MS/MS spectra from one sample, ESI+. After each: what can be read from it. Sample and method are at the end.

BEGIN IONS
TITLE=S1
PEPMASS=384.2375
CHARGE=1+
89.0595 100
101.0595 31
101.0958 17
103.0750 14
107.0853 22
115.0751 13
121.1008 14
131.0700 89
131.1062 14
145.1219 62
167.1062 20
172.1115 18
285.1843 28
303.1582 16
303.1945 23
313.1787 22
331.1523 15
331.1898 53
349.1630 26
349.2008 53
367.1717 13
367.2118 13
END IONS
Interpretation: Likely formula C20H30O6 ([M+NH4]+, ion C20H34NO6+). Estimated probability 0.99. RT = 7.2 min.
Fragment ions: 89.0595: C4H9O2+ | 101.0595: C5H9O2+ | 101.0958: C6H13O+ | 103.0750: C5H11O2+ | 107.0853: C8H11+ | 115.0751: C6H11O2+ | 131.0700: C6H11O3+ | 131.1062: C7H15O2+ | 145.1219: C8H17O2+ | 167.1062: C10H15O2+ | 172.1115: C12H14N+ | 285.1843: C19H25O2+ | 303.1582: C18H23O4+ | 303.1945: C19H27O3+ | 313.1787: C20H25O3+ | 331.1898: C20H27O4+ | 349.2008: C20H29O5+ | 367.2118: C20H31O6+

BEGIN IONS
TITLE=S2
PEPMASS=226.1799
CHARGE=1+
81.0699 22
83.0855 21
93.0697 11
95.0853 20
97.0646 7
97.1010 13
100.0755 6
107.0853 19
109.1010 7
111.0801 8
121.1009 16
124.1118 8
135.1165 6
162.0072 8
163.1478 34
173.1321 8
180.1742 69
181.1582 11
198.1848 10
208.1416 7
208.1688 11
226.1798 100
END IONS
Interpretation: Level 3: related to the [M+H-H2O]+ ion of Brassylic acid, O=C(O)CCCCCCCCCCCC(=O)O, with +HN -O (-0.9840 Da). (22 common, 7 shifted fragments) Ion formula C13H24NO2+. Treat the relationship as a lead only. RT = 7.3 min.
Fragment ions: 81.0699: C6H9+ | 83.0855: C6H11+ | 93.0697: C7H9+ | 95.0853: C7H11+ | 97.0646: C6H9O+ | 97.1010: C7H13+ | 100.0755: C5H10NO+ | 107.0853: C8H11+ | 109.1010: C8H13+ | 111.0801: C7H11O+ | 124.1118: C8H14N+ | 135.1165: C10H15+ | 163.1478: C12H19+ | 173.1321: C13H17+ | 180.1742: C12H22N+ | 181.1582: C12H21O+ | 208.1688: C13H22NO+ | 226.1798: precursor

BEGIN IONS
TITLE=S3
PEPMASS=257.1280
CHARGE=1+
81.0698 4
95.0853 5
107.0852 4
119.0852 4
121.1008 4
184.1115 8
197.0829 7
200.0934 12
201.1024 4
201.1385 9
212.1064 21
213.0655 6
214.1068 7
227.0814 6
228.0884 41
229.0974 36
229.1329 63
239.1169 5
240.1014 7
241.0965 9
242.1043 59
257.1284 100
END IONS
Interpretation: Ion formula C15H17N2O2+; adduct and structure open. Estimated probability 1.00. RT = 7.2 min.
Fragment ions: 81.0698: C6H9+ | 95.0853: C7H11+ | 107.0852: C8H11+ | 119.0852: C9H11+ | 184.1115: C13H14N+ | 197.0829: C13H11NO+• | 200.0934: C12H12N2O+• | 201.1024: C12H13N2O+ | 201.1385: C13H17N2+ | 212.1064: C14H14NO+ | 213.0655: C12H9N2O2+ | 227.0814: C13H11N2O2+ | 228.0884: C13H12N2O2+• | 229.0974: C13H13N2O2+ | 229.1329: C14H17N2O+ | 239.1169: C15H15N2O+ | 240.1014: C15H14NO2+ | 241.0965: C14H13N2O2+ | 242.1043: C14H14N2O2+• | 257.1284: precursor
